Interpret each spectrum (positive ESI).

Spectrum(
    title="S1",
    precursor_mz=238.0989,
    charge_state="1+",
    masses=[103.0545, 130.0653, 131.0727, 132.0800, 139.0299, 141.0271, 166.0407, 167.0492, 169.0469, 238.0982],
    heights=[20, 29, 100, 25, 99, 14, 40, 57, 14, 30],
    ion=["C8H7+", "C9H8N+", "C9H9N+•", "C9H10N+", "C8H8Cl+", "", "C9H9ClN+", "C9H10ClN+•", "", "C13H17ClNO+ precursor"]
)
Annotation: Ion formula C13H17ClNO+; adduct and structure open. Estimated probability 1.00. Retention time: 3.0 min.

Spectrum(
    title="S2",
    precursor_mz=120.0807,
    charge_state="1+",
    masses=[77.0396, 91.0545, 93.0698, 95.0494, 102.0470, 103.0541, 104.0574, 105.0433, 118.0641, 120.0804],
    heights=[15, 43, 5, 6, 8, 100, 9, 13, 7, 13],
    ion=["", "C7H7+", "C7H9+", "", "", "C8H7+", "", "", "", "C8H10N+ precursor"]
)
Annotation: Ion formula C8H10N+; adduct and structure open. May be an in-source fragment. Estimated probability 1.00. Retention time: 0.5 min.

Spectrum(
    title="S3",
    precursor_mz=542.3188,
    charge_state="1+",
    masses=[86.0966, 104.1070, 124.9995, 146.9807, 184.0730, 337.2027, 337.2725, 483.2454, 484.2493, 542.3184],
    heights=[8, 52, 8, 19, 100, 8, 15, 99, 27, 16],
    ion=["C5H12N+", "C5H14NO+", "", "C2H5NaO4P+", "", "", "C21H37O3+", "C23H41NaO7P+", "", "C26H50NNaO7P+ precursor"]
)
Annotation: Ion formula C26H50NNaO7P+; adduct and structure open. Class: Glycerophospholipids. Estimated probability 0.97. Retention time: 6.1 min.

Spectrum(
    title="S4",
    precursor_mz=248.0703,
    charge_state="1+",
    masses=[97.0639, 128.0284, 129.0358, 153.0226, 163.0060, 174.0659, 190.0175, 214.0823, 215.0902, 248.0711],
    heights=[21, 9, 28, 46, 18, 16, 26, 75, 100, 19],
    ion=["", "C4H6N3S+", "", "C5H5N4S+", "", "", "C7H4N5S+", "C9H8N7+", "C9H9N7+•", "C9H10N7S+ precursor"]
)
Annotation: C9H10N7S+; most likely C9H9N7S as [M+H]+. No structure assigned. Estimated probability 1.00. Retention time: 0.4 min.
Ranked candidates for C9H9N7S [M+H]+: 1-methyl-3-(7H-purin-6-ylsulfanyl)pyrazol-4-amine, Cn1cc(N)c(Sc2ncnc3nc[nH]c23)n1 (21%) | 2-methyl-4-(7H-purin-6-ylsulfanyl)-1H-imidazol-5-amine, Cc1nc(Sc2ncnc3nc[nH]c23)c(N)[nH]1 (16%) | Cn1cnc(N)c1Sc1ncnc2nc[nH]c12 (in silico) (3%) | something else (60%)

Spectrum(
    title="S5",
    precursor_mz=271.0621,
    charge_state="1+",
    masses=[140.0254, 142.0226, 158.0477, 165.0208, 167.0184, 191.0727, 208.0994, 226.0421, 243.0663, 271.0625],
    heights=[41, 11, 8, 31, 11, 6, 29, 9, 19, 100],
    ion=["C7H7ClN+", "", "C9H6N2O+•", "C8H6ClN2+", "", "C14H9N+•", "C14H12N2+•", "C14H9ClN+", "", "C15H12ClN2O+ precursor"]
)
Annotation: C15H12ClN2O+; most likely C15H11ClN2O as [M+H]+. No structure assigned. Class: Benzodiazepines. Estimated probability 0.98. Retention time: 4.4 min.
Ranked candidates for C15H11ClN2O [M+H]+: Nordiazepam, OC1=Nc2ccc(Cl)cc2C(c2ccccc2)=NC1 (30%) | 7-chloro-5-phenyl-1H-1,4-benzodiazepin-3-ol, OC1=CNc2ccc(Cl)cc2C(c2ccccc2)=N1 (16%) | 6-chloro-3-phenyl-2H-quinoxaline-1-carbaldehyde, O=CN1CC(c2ccccc2)=Nc2cc(Cl)ccc21 (6%) | 8-chloro-5-phenyl-1,3-dihydro-1,4-benzodiazepin-2-one, O=C1CN=C(c2ccccc2)c2ccc(Cl)cc2N1 (6%) | 6-chloro-4-phenyl-1,2-dihydroquinazoline-2-carbaldehyde, O=CC1N=C(c2ccccc2)c2cc(Cl)ccc2N1 (5%) | something else (37%)

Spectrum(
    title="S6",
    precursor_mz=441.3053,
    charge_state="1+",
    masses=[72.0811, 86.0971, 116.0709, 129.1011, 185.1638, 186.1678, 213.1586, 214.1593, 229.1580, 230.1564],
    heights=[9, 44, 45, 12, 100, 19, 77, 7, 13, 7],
    ion=["C4H10N+", "C5H12N+", "C5H10NO2+", "C6H13N2O+", "C10H21N2O+", "", "C11H21N2O2+", "", "C16H21O+", ""]
)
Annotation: C22H41N4O5+; most likely C22H40N4O5 as [M+H]+. No structure assigned. Estimated probability 0.99. Retention time: 3.5 min.

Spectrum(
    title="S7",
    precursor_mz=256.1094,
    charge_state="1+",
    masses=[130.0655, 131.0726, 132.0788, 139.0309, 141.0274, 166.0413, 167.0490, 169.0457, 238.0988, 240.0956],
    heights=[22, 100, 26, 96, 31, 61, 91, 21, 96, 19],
    ion=["C9H8N+", "C9H9N+•", "", "C8H8Cl+", "", "C9H9ClN+", "C9H10ClN+•", "", "C13H17ClNO+", ""]
)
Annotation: [M+H]+ of C13H18ClNO2. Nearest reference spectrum Radafaxine, C1(O)(c2cccc(Cl)c2)OCC(C)(C)NC1C; the fit is partial, so an isomer is as likely. Class: Organoheterocyclic compounds > Oxazinanes. Retention time: 3.0 min.

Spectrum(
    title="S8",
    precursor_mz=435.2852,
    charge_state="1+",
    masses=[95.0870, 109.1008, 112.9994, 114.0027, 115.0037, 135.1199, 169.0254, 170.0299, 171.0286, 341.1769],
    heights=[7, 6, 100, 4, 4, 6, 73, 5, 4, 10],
    ion=["", "C8H13+", "CH6O4P+", "", "", "", "C4H10O5P+", "", "", ""]
)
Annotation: C22H44O6P+; most likely C22H43O6P as [M+H]+. No structure assigned. Estimated probability 0.94. Retention time: 7.2 min.
Ranked candidates for C22H43O6P [M+H]+: CCCCCCCCC=CCCCCCCC=COCC(O)COP(=O)(O)OC (in silico) (15%) | something else (85%)

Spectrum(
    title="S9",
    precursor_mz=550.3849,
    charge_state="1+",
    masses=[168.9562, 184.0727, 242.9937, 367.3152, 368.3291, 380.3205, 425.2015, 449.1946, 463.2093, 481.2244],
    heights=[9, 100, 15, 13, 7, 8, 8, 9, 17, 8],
    ion=["", "C5H15NO4P+", "", "", "C26H42N+", "", "", "", "", ""]
)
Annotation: C28H57NO7P+; most likely C28H56NO7P as [M+H]+. No structure assigned. Class: Glycerophospholipids. Estimated probability 0.91. Retention time: 6.7 min.

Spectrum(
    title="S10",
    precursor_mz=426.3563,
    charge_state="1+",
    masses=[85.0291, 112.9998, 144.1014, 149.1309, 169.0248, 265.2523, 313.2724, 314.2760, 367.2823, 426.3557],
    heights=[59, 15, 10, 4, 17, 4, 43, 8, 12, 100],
    ion=["C4H5O2+", "", "C7H14NO2+", "", "", "C18H33O+", "C19H37O3+", "", "C22H39O4+", "C25H48NO4+ precursor"]
)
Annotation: CAR 18:1, C25H47NO4, [M+H]+; acylcarnitine by its class-specific fragments. The chain is known only by its carbons and double bonds. Retention time: 6.6 min.

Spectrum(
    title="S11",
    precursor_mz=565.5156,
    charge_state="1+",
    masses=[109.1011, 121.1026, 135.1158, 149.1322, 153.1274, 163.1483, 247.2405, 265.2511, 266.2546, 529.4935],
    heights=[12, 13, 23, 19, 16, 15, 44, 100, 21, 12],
    ion=["C8H13+", "", "C10H15+", "C11H17+", "C10H17O+", "C12H19+", "C18H31+", "C18H33O+", "", ""]
)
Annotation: Ion formula C36H69O4+; adduct and structure open. Class: Fatty Acyls. Estimated probability 1.00. Retention time: 7.8 min.

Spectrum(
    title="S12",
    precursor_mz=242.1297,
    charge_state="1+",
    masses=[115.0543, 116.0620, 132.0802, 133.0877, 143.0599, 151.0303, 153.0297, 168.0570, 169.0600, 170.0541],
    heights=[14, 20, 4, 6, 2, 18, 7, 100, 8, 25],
    ion=["C9H7+", "C9H8+•", "C9H10N+", "", "", "", "", "C9H11ClN+", "", ""]
)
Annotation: [M+H]+ of C13H20ClNO: threo-Dihydrobupropion, CC(NC(C)(C)C)C(O)c1cccc(Cl)c1. Class: Benzene and substituted derivatives. Estimated probability 0.91. Retention time: 3.6 min.
Ranked candidates for C13H20ClNO [M+H]+: threo-Dihydrobupropion, CC(NC(C)(C)C)C(O)c1cccc(Cl)c1 (91%) | something else (9%)

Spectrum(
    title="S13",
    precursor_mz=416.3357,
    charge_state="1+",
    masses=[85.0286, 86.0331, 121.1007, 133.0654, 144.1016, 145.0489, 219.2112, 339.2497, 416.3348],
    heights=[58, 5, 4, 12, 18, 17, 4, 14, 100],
    ion=["C4H5O2+", "", "C9H13+", "C9H9O+", "C7H14NO2+", "C6H9O4+", "C16H27+", "", "C23H46NO5+ precursor"]
)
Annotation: Level 3: CAR 16:0;O | C23H45NO5 | [M+H]+. Retention time: 5.9 min.

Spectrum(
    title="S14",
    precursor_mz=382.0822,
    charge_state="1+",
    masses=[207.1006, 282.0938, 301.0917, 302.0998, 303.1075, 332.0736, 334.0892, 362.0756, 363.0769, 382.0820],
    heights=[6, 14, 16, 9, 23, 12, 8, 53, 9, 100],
    ion=["C10H13N3O2+•", "", "C17H13F2NO2+•", "", "", "", "", "C17H14F2N3O2S+", "", "C17H15F3N3O2S+ precursor"]
)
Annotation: C17H14F3N3O2S, seen as [M+H]+. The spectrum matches celecoxib, Cc1ccc(-c2cc(C(F)(F)F)nn2-c2ccc(S(N)(=O)=O)cc2)cc1 (MSI level 2). (Azoles). Retention time: 5.9 min.

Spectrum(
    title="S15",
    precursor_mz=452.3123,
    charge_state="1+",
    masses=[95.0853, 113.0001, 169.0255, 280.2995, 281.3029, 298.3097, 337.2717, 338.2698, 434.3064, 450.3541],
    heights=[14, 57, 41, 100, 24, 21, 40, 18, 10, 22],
    ion=["C7H11+", "CH6O4P+", "C4H10O5P+", "C19H38N+", "", "C19H40NO+", "C21H37O3+", "C20H36NO3+", "", ""]
)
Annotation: C22H47NO6P+; most likely C22H46NO6P as [M+H]+. No structure assigned. Class: Glycerophospholipids. Estimated probability 0.94. Retention time: 6.5 min.

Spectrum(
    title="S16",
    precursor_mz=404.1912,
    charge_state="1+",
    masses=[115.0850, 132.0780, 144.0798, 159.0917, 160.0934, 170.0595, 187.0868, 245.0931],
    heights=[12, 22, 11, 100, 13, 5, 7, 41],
    ion=["", "", "C10H10N+", "C10H11N2+", "", "C11H8NO+", "C11H11N2O+", ""]
)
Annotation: C19H26N5O5+; most likely C19H25N5O5 as [M+H]+. No structure assigned. Class: Polypeptides. Estimated probability 0.98. Retention time: 1.6 min.
Ranked candidates for C19H25N5O5 [M+H]+: CC(N)C(=O)NC(C)C(=O)NC(Cc1c[nH]c2ccccc12)C(=O)NCC(=O)O (in silico) (22%) | something else (78%)

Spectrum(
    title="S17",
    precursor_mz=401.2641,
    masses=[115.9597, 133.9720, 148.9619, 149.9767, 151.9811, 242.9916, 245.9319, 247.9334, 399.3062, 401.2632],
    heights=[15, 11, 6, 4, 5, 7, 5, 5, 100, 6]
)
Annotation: No annotation. Retention time: 7.1 min.

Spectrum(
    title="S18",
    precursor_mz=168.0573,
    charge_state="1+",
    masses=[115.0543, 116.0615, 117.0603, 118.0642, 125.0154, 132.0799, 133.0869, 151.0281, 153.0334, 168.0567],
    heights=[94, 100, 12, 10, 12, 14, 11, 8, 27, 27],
    ion=["", "C9H8+•", "", "", "C7H6Cl+", "C9H10N+", "", "", "C8H8ClN+•", "C9H11ClN+ precursor"]
)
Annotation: Ion formula C9H11ClN+; adduct and structure open. Class: Benzene and substituted derivatives. May be an in-source fragment. Estimated probability 1.00. Retention time: 3.6 min.

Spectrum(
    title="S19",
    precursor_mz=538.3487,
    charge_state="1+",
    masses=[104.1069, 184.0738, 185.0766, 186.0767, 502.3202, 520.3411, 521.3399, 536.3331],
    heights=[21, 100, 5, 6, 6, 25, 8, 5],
    ion=["C5H14NO+", "C5H15NO4P+", "", "", "", "C26H51NO7P+", "", ""]
)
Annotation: C26H53NO8P+; most likely C26H52NO8P as [M+H]+. No structure assigned. Class: Glycerophospholipids. Estimated probability 0.95. Retention time: 5.4 min.

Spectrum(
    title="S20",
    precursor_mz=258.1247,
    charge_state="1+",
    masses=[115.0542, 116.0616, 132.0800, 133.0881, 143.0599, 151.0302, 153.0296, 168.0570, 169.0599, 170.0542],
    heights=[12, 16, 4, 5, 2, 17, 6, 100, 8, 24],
    ion=["C9H7+", "C9H8+•", "C9H10N+", "", "", "", "", "C9H11ClN+", "", ""]
)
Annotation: C13H21ClNO2+; most likely C13H20ClNO2 as [M+H]+. No structure assigned. Class: Benzene and substituted derivatives. Estimated probability 0.95. Retention time: 3.2 min.
Ranked candidates for C13H20ClNO2 [M+H]+: CC(NC(C)(C)CO)C(O)c1cccc(Cl)c1 (39%) | something else (61%)

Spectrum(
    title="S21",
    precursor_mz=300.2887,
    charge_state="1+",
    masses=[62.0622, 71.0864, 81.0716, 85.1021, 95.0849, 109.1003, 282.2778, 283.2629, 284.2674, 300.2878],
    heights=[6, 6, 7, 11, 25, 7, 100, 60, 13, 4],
    ion=["", "", "", "", "", "", "C18H36NO+", "C18H35O2+", "", "C18H38NO2+ precursor"]
)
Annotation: C18H37NO2, [M+H]+: Palmitoylethanolamide or an isomer (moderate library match). C(=O)(CCCCCCCCCCCCCCC)NCCO Lipid shorthand: NAE 16:0. Branching and double-bond position are not determined by this spectrum. Class: Organic acids and derivatives > Carboximidic acids and derivatives. Retention time: 6.9 min.

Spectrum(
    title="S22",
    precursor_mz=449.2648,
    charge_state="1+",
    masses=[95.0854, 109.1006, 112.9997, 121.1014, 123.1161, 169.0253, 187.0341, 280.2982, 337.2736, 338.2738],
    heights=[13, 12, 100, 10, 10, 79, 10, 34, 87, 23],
    ion=["C7H11+", "C8H13+", "CH6O4P+", "C9H13+", "C9H15+", "C4H10O5P+", "", "", "C21H37O3+", ""]
)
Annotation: C22H42O7P+; most likely C22H41O7P as [M+H]+. No structure assigned. Class: Glycerophospholipids. Estimated probability 0.92. Retention time: 6.5 min.
Ranked candidates for C22H41O7P [M+H]+: CCCCCC=CCC=CCCCCCCCC(=O)OCC(O)COP(=O)(O)OC (48%) | CCCCCC=CCC=CCCCCCCCC(=O)OC(CO)COP(=O)(O)OC (in silico) (5%) | something else (47%)

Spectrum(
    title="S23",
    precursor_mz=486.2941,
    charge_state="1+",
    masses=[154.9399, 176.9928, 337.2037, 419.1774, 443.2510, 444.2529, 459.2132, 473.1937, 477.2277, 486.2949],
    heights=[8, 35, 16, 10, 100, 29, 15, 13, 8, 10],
    ion=["", "C3H7NaO5P+", "", "", "C21H41NaO6P+", "", "", "", "", "C23H46NNaO6P+ precursor"]
)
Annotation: Ion formula C23H46NNaO6P+; adduct and structure open. Class: Glycerophospholipids. Estimated probability 0.93. Retention time: 6.4 min.

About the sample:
Organism or sample type: Homo sapiens
Instrument: impact
Run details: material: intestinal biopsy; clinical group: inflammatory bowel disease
